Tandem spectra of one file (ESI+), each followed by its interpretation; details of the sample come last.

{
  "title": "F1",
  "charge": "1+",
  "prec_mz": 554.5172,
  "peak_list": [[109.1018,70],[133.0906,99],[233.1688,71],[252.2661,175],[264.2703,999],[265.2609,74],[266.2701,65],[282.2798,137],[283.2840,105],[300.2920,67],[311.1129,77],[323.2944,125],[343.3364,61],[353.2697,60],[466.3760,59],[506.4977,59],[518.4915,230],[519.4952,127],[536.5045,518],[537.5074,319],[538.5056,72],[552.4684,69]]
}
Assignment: Ion C34H68NO4+, likely [M+H]+ of C34H67NO4; structure open. Likely class: Organooxygen compounds. Elutes at 9.5 min.
Peaks:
- 109.1018 C8H13+
- 264.2703 C18H34N+
- 282.2798 C18H36NO+
- 300.2920 C18H38NO2+
- 323.2944 C21H39O2+
- 518.4915 C34H64NO2+ (loss of 2 H2O)
- 536.5045 C34H66NO3+ (loss of H2O)

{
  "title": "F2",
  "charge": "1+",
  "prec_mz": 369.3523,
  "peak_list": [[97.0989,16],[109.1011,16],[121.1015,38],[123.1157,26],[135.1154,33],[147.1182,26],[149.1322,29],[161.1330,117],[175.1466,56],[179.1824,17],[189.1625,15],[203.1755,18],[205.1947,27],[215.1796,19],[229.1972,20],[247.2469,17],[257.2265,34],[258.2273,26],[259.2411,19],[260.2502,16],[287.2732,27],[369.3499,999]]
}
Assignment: Composition C27H45+; not identified further. Elutes at 9.6 min.
Peaks:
- 109.1011 C8H13+
- 121.1015 C9H13+
- 123.1157 C9H15+
- 147.1182 C11H15+
- 149.1322 C11H17+
- 161.1330 C12H17+
- 189.1625 C14H21+ (loss of C13H24)
- 205.1947 C15H25+ (loss of C12H20)
- 215.1796 C16H23+ (loss of C11H22)
- 257.2265 C19H29+ (loss of C8H16)
- 259.2411 C19H31+ (loss of C8H14)
- 287.2732 C21H35+ (loss of C6H10)
- 369.3499 precursor

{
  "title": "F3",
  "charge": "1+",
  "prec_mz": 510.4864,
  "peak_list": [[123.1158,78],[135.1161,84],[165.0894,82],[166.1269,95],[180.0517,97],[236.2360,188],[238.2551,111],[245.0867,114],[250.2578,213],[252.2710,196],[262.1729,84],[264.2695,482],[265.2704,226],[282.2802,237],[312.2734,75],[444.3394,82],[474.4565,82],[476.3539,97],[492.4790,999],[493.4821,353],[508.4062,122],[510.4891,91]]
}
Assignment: Level 3: Cer 32:1;O2 | C32H63NO3 | [M+H]+. Elutes at 9.3 min.
Peaks:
- 123.1158 C9H15+
- 135.1161 C10H15+
- 236.2360 C16H30N+
- 264.2695 C18H34N+
- 282.2802 C18H36NO+
- 492.4790 C32H62NO2+ (loss of H2O)
- 510.4891 precursor

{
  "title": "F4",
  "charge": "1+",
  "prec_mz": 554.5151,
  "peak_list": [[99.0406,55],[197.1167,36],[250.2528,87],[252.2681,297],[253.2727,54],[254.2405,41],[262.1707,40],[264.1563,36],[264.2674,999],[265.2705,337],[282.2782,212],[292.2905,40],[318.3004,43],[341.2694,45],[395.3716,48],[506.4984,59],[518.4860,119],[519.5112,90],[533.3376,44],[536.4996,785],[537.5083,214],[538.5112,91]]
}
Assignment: Ion C34H68NO4+, likely [M+H]+ of C34H67NO4; structure open. Likely class: Organooxygen compounds. Elutes at 9.5 min.
Peaks:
- 250.2528 C17H32N+
- 252.2681 C17H34N+
- 264.2674 C18H34N+
- 282.2782 C18H36NO+
- 318.3004 C18H40NO3+
- 341.2694 C20H37O4+
- 536.4996 C34H66NO3+ (loss of H2O)

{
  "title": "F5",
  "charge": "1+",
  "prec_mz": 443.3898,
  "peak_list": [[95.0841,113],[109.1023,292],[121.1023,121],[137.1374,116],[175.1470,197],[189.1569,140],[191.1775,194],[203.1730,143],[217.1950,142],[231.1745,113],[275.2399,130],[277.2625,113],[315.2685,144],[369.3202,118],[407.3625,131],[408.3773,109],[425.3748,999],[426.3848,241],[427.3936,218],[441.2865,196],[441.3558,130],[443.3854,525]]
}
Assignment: Composition C30H51O2+; not identified further. Elutes at 8.8 min.
Peaks:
- 109.1023 C8H13+
- 121.1023 C9H13+
- 175.1470 C13H19+
- 217.1950 C16H25+
- 231.1745 C16H23O+
- 315.2685 C22H35O+ (loss of C8H16O)
- 425.3748 C30H49O+ (loss of H2O)
- 443.3854 precursor

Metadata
Source: Homo sapiens
Mass spectrometer: maXis
Preparation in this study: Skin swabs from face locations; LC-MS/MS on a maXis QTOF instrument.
Time: day 14, 24 hours after use
Material: facial skin swab
Treatment: Colgate facial cleanser
Title: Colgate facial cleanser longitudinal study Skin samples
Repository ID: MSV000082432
